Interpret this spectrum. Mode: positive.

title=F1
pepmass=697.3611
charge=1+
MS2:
525.167 , 13 C28H22FN6O4+
526.157 , 5
527.161 , 5 C26H20FN8O4+
581.234 , 100 C32H30FN6O4+
637.296 , 79 C36H38FN6O4+ (loss of C2H8N2)
659.282 , 10
ID: Ion C38H46FN8O4+; neutral C38H45FN8O4, RDBE 20; structure open. Elutes at 1401 s.

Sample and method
Species: Homo sapiens
Acquired on: LTQ Orbitrap Velos
Study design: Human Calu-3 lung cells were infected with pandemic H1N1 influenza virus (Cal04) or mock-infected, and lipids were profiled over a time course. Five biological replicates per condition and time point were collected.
Run details: extract: MPLEx chloroform/methanol, organic phase (lipids); treatment: pandemic H1N1 influenza virus (Cal04); method: lipidomics LC-MS/MS, positive mode, C18 column, LTQ Orbitrap Velos; strain: Calu-3; time: 36 h; material: cultured lung cells, lipid extract
Study: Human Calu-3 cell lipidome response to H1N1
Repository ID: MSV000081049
